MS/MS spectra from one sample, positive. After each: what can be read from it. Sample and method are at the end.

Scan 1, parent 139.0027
72.938 [61]
74.976 [32]
79.055 [34]
83.049 [44]
90.948 [48]
93.070 [85]
95.049 [31]
95.086 [32]
96.081 [33]
97.065 [69]
97.991 [42]
111.008 [999] C5H3O3+ loss of CO
111.044 [96]
111.081 [32]
113.964 [82]
115.964 [39]
115.971 [53]
116.002 [73]
116.972 [187]
121.102 [35]
129.018 [248]
131.974 [59]
139.003 [102] C6H3O4+ precursor
Ion formula C6H3O4+; adduct and structure open. Estimated probability 0.96. RT 955 s.
Structure candidates for C6H6O6 [M+H-2H2O]+, most likely first: Aconitic acid, O=C(O)C=C(CC(=O)O)C(=O)O 30%; 2,4-dioxohexanedioic acid, O=C(O)CC(=O)CC(=O)C(=O)O (in silico) 3%; other 67%

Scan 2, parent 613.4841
79.055 [337] C6H7+
81.070 [530] C6H9+
91.054 [263] C7H7+
93.070 [403] C7H9+
95.086 [457] C7H11+
105.070 [368] C8H9+
107.086 [212] C8H11+
109.101 [243] C8H13+
117.071 [76] C9H9+
119.086 [409] C9H11+
121.101 [260] C9H13+
131.086 [279] C10H11+
133.101 [343] C10H13+
135.117 [213] C10H15+
145.102 [219] C11H13+
147.117 [301] C11H15+
157.101 [83] C12H13+
159.117 [197] C12H15+
161.133 [257] C12H17+
171.117 [149] C13H15+
173.133 [185] C13H17+
185.133 [140] C14H17+
241.196 [82] C18H25+
259.206 [382] C18H27O+
333.244 [84] C21H33O3+
337.276 [351]
595.473 [139] C39H63O4+ loss of H2O
613.485 [999] C39H65O5+ precursor
C39H65O5+; most likely C39H64O5 as [M+H]+. No structure assigned. Likely class: Glycerolipids. Estimated probability 0.92. RT 923 s.

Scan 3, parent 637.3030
407.225 [82] C27H27N4+
421.238 [42]
429.209 [65]
430.216 [45] C31H28NO+
443.226 [47]
444.232 [72] C32H30NO+
457.246 [46] C24H33N4O5+
458.248 [86] C33H32NO+
459.212 [88]
472.230 [48] C33H30NO2+
473.235 [225]
485.235 [124] C32H29N4O+
503.245 [64]
515.245 [44]
531.232 [67]
559.272 [988] C35H35N4O3+ loss of C2H6O3
587.266 [154] C36H35N4O4+ loss of CH6O2
619.293 [999] C37H39N4O5+ loss of H2O
637.303 [275] C37H41N4O6+ precursor
C37H41N4O6+; most likely C37H40N4O6 as [M+H]+. No structure assigned. Likely class: Tetrapyrroles and derivatives. Estimated probability 0.96. RT 896 s.

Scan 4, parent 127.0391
71.050 [125] C4H7O+ loss of C2O2
75.010 [7]
79.055 [7]
81.034 [157] C5H5O+ loss of CH2O2
81.070 [23]
83.007 [8]
83.013 [16] C4H3O2+ loss of C2H4O
83.049 [15] C5H7O+ loss of CO2
84.015 [9]
84.081 [10]
84.960 [14]
84.992 [10]
85.029 [28] C4H5O2+ loss of C2H2O
89.007 [7]
97.029 [10]
98.984 [13]
99.044 [202] C5H7O2+ loss of CO
101.997 [7]
103.956 [8]
109.029 [179] C6H5O2+ loss of H2O
109.065 [10]
110.024 [22]
111.002 [16]
116.972 [10]
120.981 [7]
121.967 [9]
127.039 [999] C6H7O3+ precursor
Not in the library, but it fragments like patulin (O=C1C=C2C(=CCOC2O)O1) offset by -27.9949 = -CO. So [M+H]+ of C6H6O3. The formula is firmer than the structure. RT 960 s.

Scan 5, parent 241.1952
79.054 [52] C6H7+
81.070 [118] C6H9+
83.086 [58] C6H11+
91.054 [50] C7H7+
93.070 [82] C7H9+
95.086 [89] C7H11+
105.070 [69] C8H9+
107.086 [69] C8H11+
109.102 [48] C8H13+
117.070 [77] C9H9+
119.086 [100] C9H11+
121.101 [65] C9H13+
129.070 [69] C10H9+
131.086 [136] C10H11+
133.101 [97] C10H13+
135.117 [40] C10H15+
143.086 [153] C11H11+ loss of C7H14
145.101 [138] C11H13+ loss of C7H12
147.117 [62] C11H15+ loss of C7H10
149.133 [67] C11H17+ loss of C7H8
156.094 [51] C12H12+•
157.101 [223] C12H13+ loss of C6H12
159.117 [318] C12H15+ loss of C6H10
171.117 [364] C13H15+ loss of C5H10
173.133 [149] C13H17+ loss of C5H8
185.133 [376] C14H17+ loss of C4H8
199.148 [166] C15H19+ loss of C3H6
241.195 [999] C18H25+ precursor
Ion formula C18H25+; adduct and structure open. Estimated probability 0.99. RT 824 s.

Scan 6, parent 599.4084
79.055 [379] C6H7+
81.070 [775] C6H9+
83.086 [261] C6H11+
91.054 [478] C7H7+
93.070 [693] C7H9+
95.049 [335] C6H7O+
95.086 [486] C7H11+
97.101 [271] C7H13+
105.070 [708] C8H9+
107.086 [704] C8H11+
109.101 [395] C8H13+
117.070 [270] C9H9+
119.086 [999] C9H11+
121.101 [822] C9H13+
125.096 [272] C8H13O+
131.086 [540] C10H11+
133.101 [645] C10H13+
135.117 [315] C10H15+
143.086 [322] C11H11+
145.101 [732] C11H13+
147.117 [479] C11H15+
157.102 [412] C12H13+
159.117 [426] C12H15+
161.133 [264] C12H17+
171.117 [302] C13H15+
173.133 [327] C13H17+
259.206 [267] C18H27O+
329.173 [324]
Ion formula C40H55O4+; adduct and structure open. Estimated probability 0.94. RT 831 s.

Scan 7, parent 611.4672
79.054 [242] C6H7+
81.070 [431] C6H9+
91.054 [220] C7H7+
93.070 [316] C7H9+
95.086 [356] C7H11+
105.070 [279] C8H9+
107.086 [224] C8H11+
109.102 [148] C8H13+
119.086 [289] C9H11+
121.101 [199] C9H13+
131.086 [184] C10H11+
133.101 [255] C10H13+
135.117 [121] C10H15+
145.101 [231] C11H13+
147.117 [222] C11H15+
149.133 [64] C11H17+
157.102 [127] C12H13+
159.117 [245] C12H15+
161.133 [164] C12H17+
171.117 [131] C13H15+
173.133 [110] C13H17+
185.132 [131] C14H17+
241.196 [119] C18H25+
259.206 [274] C18H27O+
333.242 [145] C21H33O3+
335.259 [193] C21H35O3+
593.456 [114] C39H61O4+ loss of H2O
611.469 [999] C39H63O5+ precursor
Ion formula C39H63O5+; adduct and structure open. Estimated probability 0.99. RT 899 s.

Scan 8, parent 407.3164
79.055 [44] C6H7+
81.070 [72] C6H9+
85.065 [44] C5H9O+
93.070 [118] C7H9+
95.086 [57] C7H11+
101.096 [58] C6H13O+
105.070 [46] C8H9+
107.086 [107] C8H11+
109.065 [50] C7H9O+
119.086 [52] C9H11+
121.101 [76] C9H13+
123.080 [80] C8H11O+
135.081 [330] C9H11O+
145.101 [47] C11H13+
147.117 [50] C11H15+
165.091 [62] C10H13O2+
177.128 [191] C12H17O+
191.143 [49] C13H19O+
329.247 [69] C22H33O2+ loss of C3H10O2
361.276 [81]
375.290 [999] C24H39O3+ loss of CH4O
Ion formula C25H43O4+; adduct and structure open. Estimated probability 0.97. RT 871 s.

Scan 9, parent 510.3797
79.055 [124] C6H7+
81.070 [169] C6H9+
83.086 [185] C6H11+
91.054 [145] C7H7+
93.070 [138] C7H9+
95.049 [142] C6H7O+
95.086 [144] C7H11+
105.070 [171] C8H9+
107.049 [60] C7H7O+
107.086 [139] C8H11+
109.101 [101] C8H13+
119.086 [183] C9H11+
121.101 [133] C9H13+
125.096 [72] C8H13O+
131.086 [111] C10H11+
133.101 [160] C10H13+
145.101 [180] C11H13+
147.117 [102] C11H15+
149.096 [179] C10H13O+
159.117 [111] C12H15+
161.133 [66] C12H17+
163.112 [239] C11H15O+
239.180 [115] C18H23+
251.164 [81] C15H23O3+
257.190 [173] C18H25O+
275.201 [999] C18H27O2+
321.242 [331] C20H33O3+
447.345 [74]
Best ion formula, uncertain: C29H52NO6+. Estimated probability 0.78. RT 834 s.

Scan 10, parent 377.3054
71.086 [31]
81.070 [83] C6H9+
93.070 [37]
95.086 [77] C7H11+
105.070 [30]
107.086 [47] C8H11+
109.065 [119] C7H9O+
109.101 [39]
119.086 [42] C9H11+
121.101 [32]
123.081 [217] C8H11O+
147.117 [32]
179.143 [999] C12H19O+
193.159 [38]
331.263 [83] C22H35O2+ loss of C2H6O
377.306 [968] C24H41O3+ precursor
C24H41O3+; most likely C24H40O3 as [M+H]+. No structure assigned. Likely class: Fatty Acyls. Estimated probability 0.87. RT 850 s.
Structure candidates for C24H40O3 [M+H]+, most likely first: CCCCCc1oc(C=CCCCCCCCCC(=O)OCC)c(C)c1C (in silico) 16%; other 84%

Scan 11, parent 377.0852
81.070 [17] C6H9+
91.054 [16] C7H7+
95.086 [13] C7H11+
97.065 [12] C6H9O+
109.102 [16] C8H13+
119.049 [12] C8H7O+
123.081 [16] C8H11O+
135.044 [20] C8H7O2+
136.062 [18]
145.029 [92] C9H5O2+
147.045 [84] C9H7O2+
147.055 [11]
148.999 [11]
155.032 [14] C5H8NaO4+
163.040 [223] C9H7O3+
169.026 [24] C9H6NaO2+
177.055 [84] C10H9O3+
179.143 [20]
183.028 [12]
185.021 [107] C9H6NaO3+
186.991 [12]
197.043 [60] C7H10NaO5+
199.037 [62] C10H8NaO3+
201.038 [84] C6H10NaO6+
215.053 [260] C7H12NaO6+
231.011 [46] C6H8NaO8+
359.076 [88]
377.085 [999] C16H18NaO9+ precursor
Chlorogenic Acid, O=C(C=Cc1ccc(O)c(O)c1)OC1CC(O)(C(=O)O)CC(O)C1O or a close isomer (C16H18O9, [M+Na]+). Estimated probability 0.98. RT 937 s.

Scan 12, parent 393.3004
79.054 [121] C6H7+
81.070 [276] C6H9+
85.065 [282] C5H9O+
93.070 [230] C7H9+
95.086 [267] C7H11+
97.065 [140] C6H9O+
105.070 [157] C8H9+
107.086 [276] C8H11+
109.065 [218] C7H9O+
109.101 [134] C8H13+
111.044 [121] C6H7O2+
119.086 [184] C9H11+
121.101 [158] C9H13+
123.081 [145] C8H11O+
133.101 [117] C10H13+
135.081 [412] C9H11O+
135.117 [206] C10H15+
137.060 [239] C8H9O2+
145.101 [140] C11H13+
147.117 [111] C11H15+
177.128 [229] C12H17O+
263.201 [397] C17H27O2+
305.247 [350] C20H33O2+ loss of C4H8O2
319.263 [201] C21H35O2+ loss of C3H6O2
347.259 [999] C22H35O3+ loss of C2H6O
365.307 [172] C23H41O3+ loss of CO
375.290 [892] C24H39O3+ loss of H2O
393.301 [905] C24H41O4+ precursor
Best ion formula, uncertain: C24H41O4+. Estimated probability 0.86. RT 826 s.

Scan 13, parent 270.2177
98.060 [110] C5H8NO+
126.092 [105] C7H12NO+
140.107 [54] C8H14NO+
167.118 [47] C9H15N2O+
168.102 [325] C9H14NO2+
207.149 [200] C12H19N2O+ loss of C2H9NO
223.068 [36]
225.160 [999] C12H21N2O2+ loss of C2H7N
270.217 [900] C14H28N3O2+ precursor
C14H28N3O2+; most likely C14H27N3O2 as [M+H]+. No structure assigned. Estimated probability 0.90. RT 895 s.

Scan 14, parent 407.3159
79.054 [42] C6H7+
81.070 [83] C6H9+
91.054 [37]
93.070 [102] C7H9+
95.086 [73] C7H11+
101.096 [37]
105.070 [49] C8H9+
107.086 [112] C8H11+
109.065 [77] C7H9O+
109.101 [35]
119.086 [44] C9H11+
121.101 [65] C9H13+
123.080 [52] C8H11O+
135.081 [312] C9H11O+
135.117 [34]
145.101 [38]
147.117 [52] C11H15+
149.096 [46] C10H13O+
159.117 [35]
165.091 [57] C10H13O2+
165.128 [40]
177.128 [204] C12H17O+
179.143 [47] C12H19O+
181.159 [35]
191.143 [45] C13H19O+
209.154 [39]
329.248 [49] C22H33O2+ loss of C3H10O2
375.290 [999] C24H39O3+ loss of CH4O
Ion formula C25H43O4+; adduct and structure open. Estimated probability 0.97. RT 826 s.

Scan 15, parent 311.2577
71.086 [107] C5H11+
79.055 [45] C6H7+
81.070 [133] C6H9+
83.086 [463] C6H11+
85.102 [56] C6H13+
93.070 [85] C7H9+
95.086 [100] C7H11+
97.065 [63] C6H9O+
97.101 [394] C7H13+
105.070 [17]
107.086 [66] C8H11+
109.101 [50] C8H13+
111.081 [36] C7H11O+
111.117 [112] C8H15+
121.101 [86] C9H13+
123.117 [35] C9H15+
125.096 [34] C8H13O+
125.133 [24] C9H17+
135.117 [72] C10H15+
139.112 [23] C9H15O+
149.133 [34] C11H17+
163.148 [20] C12H19+
177.165 [15]
219.212 [15]
293.210 [21]
311.258 [999] C19H35O3+ precursor
Ion formula C19H35O3+; adduct and structure open. Likely class: Glycerolipids. Estimated probability 1.00. RT 827 s.

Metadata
Species named by the depositors: Solanum lycopersicum
MS platform: Q Exactive
Sample metadata: extract: methanol-water (1:1); method: Scherzo column, positive ESI, Q Exactive; material: soil
Dataset: Tomato Endophyte Positive Mode
Keywords: Tomato, Endophyte
